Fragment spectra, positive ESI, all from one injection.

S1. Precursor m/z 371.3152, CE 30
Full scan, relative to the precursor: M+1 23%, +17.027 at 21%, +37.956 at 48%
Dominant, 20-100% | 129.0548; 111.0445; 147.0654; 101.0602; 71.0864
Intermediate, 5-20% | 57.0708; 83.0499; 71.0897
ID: [M+H]+, C22H42O4, CCCCC(CC)COC(=O)CCCCC(=O)OCC(CC)CCCC, Di(2-ethylhexyl) adipate [level 2]. Elutes at 0.6 min.
Peak assignments: 147.0654: C6H11O4+; 129.0548: C6H9O3+; 111.0445: C6H7O2+; 101.0602: C5H9O2+; 83.0499: C5H7O+; 71.0864: C5H11+; 57.0708: C4H9+ (piece *CCCC)

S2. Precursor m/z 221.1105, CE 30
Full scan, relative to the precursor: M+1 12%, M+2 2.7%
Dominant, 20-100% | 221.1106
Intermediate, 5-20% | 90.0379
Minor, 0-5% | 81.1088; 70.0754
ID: [M+H]+ of C12H16N2S: Xylazine, Cc1cccc(C)c1NC1=NCCCS1. Elutes at 0.6 min.
Peak assignments: 221.1106: C12H17N2S+ precursor; 90.0379: C3H8NS+
Ranked candidates for C12H16N2S [M+H]+: Xylazine, Cc1cccc(C)c1NC1=NCCCS1: 90%; not listed: 10%

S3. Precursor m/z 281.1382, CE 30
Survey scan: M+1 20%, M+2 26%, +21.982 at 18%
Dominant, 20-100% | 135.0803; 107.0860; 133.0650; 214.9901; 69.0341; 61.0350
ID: Ion formula C15H21O5+; adduct and structure open. Elutes at 0.7 min.
Peak assignments: 135.0803: C9H11O+; 133.0650: C9H9O+; 107.0860: C8H11+; 69.0341: C4H5O+
Ranked candidates for C15H20O5 [M+H]+: C=C(C)C(=O)OC1CC2CC(CC3CCC(=O)O3)C1O2: 13%; C=C(C)C(=O)OC1C2CCC(C3COC(=O)C32)C1OC: 6%; C=C(C)C(=O)OC1C2CCC(C1OC)C1C(=O)OCC21: 4%; not listed: 77%

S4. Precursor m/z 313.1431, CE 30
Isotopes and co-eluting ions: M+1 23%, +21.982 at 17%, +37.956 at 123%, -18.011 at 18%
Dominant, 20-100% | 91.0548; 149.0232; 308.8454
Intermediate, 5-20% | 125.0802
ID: [M+H]+ of C19H20O4: Benzyl butyl phthalate, CCCCOC(=O)c1ccccc1C(=O)OCc1ccccc1, or an isomer much like it. Elutes at 0.7 min.
Peak assignments: 149.0232: C8H5O3+; 91.0548: C7H7+
Ranked candidates for C19H20O4 [M+H]+: Benzyl butyl phthalate, CCCCOC(=O)c1ccccc1C(=O)OCc1ccccc1: 90%; not listed: 10%

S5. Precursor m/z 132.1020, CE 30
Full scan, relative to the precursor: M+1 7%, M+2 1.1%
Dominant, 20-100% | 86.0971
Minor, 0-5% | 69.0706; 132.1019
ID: Likely formula C6H13NO2 ([M+H]+, ion C6H14NO2+). Elutes at 0.8 min.
Peak assignments: 132.1019: C6H14NO2+ precursor; 86.0971: C5H12N+ (loss of CH2O2); 69.0706: C5H9+ (loss of CH5NO2)
Ranked candidates for C6H13NO2 [M+H]+: Leucine, CC(C)CC(N)C(=O)O: 27%; Isoleucine, CCC(C)C(N)C(=O)O: 15%; not listed: 58%

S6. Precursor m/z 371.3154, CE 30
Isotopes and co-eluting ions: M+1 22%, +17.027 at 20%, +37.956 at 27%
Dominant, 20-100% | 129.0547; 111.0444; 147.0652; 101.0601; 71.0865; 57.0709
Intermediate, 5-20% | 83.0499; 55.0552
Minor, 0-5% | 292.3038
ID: C22H42O4, seen as [M+H]+. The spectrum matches Di(2-ethylhexyl) adipate, C(CCC(=O)OCC(CC)CCCC)CC(=O)OCC(CC)CCCC (MSI level 2). Isomers are not excluded. Elutes at 0.8 min.
Peak assignments: 147.0652: C6H11O4+; 129.0547: C6H9O3+; 111.0444: C6H7O2+; 101.0601: C5H9O2+; 83.0499: C5H7O+; 71.0865: C5H11+; 57.0709: C4H9+ (piece *CCCC); 55.0552: C4H7+

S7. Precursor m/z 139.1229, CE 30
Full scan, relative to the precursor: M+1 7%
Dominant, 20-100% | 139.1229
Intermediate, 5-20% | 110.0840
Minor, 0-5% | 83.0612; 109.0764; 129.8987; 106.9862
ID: Likely formula C8H14N2 ([M+H]+, ion C8H15N2+). Elutes at 0.9 min.
Peak assignments: 139.1229: C8H15N2+ precursor; 109.0764: C6H9N2+ (loss of C2H6); 83.0612: C4H7N2+ (loss of C4H8)

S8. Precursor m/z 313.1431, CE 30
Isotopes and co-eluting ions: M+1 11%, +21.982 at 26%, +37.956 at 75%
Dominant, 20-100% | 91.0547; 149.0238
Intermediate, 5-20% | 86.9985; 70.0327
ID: [M+H]+ of C19H20O4: Benzyl butyl phthalate, CCCCOC(=O)c1ccccc1C(=O)OCc1ccccc1, or an isomer much like it. Class: Benzene and substituted derivatives. Elutes at 0.9 min.
Peak assignments: 149.0238: C8H5O3+; 91.0547: C7H7+
Ranked candidates for C19H20O4 [M+H]+: Benzyl butyl phthalate, CCCCOC(=O)c1ccccc1C(=O)OCc1ccccc1: 92%; not listed: 8%

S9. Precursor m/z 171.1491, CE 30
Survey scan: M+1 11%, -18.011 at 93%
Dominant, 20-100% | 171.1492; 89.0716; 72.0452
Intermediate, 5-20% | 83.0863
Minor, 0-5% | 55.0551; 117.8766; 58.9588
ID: Likely formula C9H18N2O ([M+H]+, ion C9H19N2O+). Elutes at 0.9 min.
Peak assignments: 171.1492: C9H19N2O+ precursor; 89.0716: C3H9N2O+ (loss of C6H10); 83.0863: C6H11+ (loss of C3H8N2O); 72.0452: C3H6NO+ (loss of C6H13N); 55.0551: C4H7+
Ranked candidates for C9H18N2O [M+H]+: 3-Cyclohexyl-1,1-dimethylurea, CN(C)C(=O)NC1CCCCC1: 28%; not listed: 72%

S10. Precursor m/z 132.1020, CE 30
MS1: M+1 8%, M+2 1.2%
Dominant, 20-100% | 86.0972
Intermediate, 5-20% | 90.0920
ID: Likely formula C6H13NO2 ([M+H]+, ion C6H14NO2+). Class: Carboxylic acids and derivatives. Elutes at 0.9 min.
Peak assignments: 90.0920: C4H12NO+ (loss of C2H2O); 86.0972: C5H12N+ (loss of CH2O2)
Ranked candidates for C6H13NO2 [M+H]+: Leucine, CC(C)CC(N)C(=O)O: 27%; Isoleucine, CCC(C)C(N)C(=O)O: 15%; not listed: 58%

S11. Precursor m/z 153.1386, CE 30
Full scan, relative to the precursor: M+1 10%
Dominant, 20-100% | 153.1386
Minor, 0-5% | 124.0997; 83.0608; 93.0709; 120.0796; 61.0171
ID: Ion formula C9H17N2+; adduct and structure open. Elutes at 1.0 min.
Peak assignments: 153.1386: C9H17N2+ precursor; 93.0709: C7H9+ (loss of C2H8N2); 83.0608: C4H7N2+ (loss of C5H10)

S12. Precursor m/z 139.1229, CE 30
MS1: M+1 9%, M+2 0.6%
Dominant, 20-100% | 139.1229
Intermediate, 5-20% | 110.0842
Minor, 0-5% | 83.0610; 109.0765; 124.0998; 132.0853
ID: Ion formula C8H15N2+; adduct and structure open. Elutes at 1.0 min.
Peak assignments: 139.1229: C8H15N2+ precursor; 109.0765: C6H9N2+ (loss of C2H6); 83.0610: C4H7N2+ (loss of C4H8)
Ranked candidates for C8H15N2 [M]+: C4mim, CCCCn1cc[n+](C)c1: 30%; not listed: 70%

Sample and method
Species: Homo sapiens
MS platform: Thermo Q Exactive Orbitrap
Material: whole blood
Extract: methanol
Clinical group: maple syrup urine disease
Method: reversed-phase C18, positive mode
This injection: sample source: Whole blood; disease state: MSUD
Title: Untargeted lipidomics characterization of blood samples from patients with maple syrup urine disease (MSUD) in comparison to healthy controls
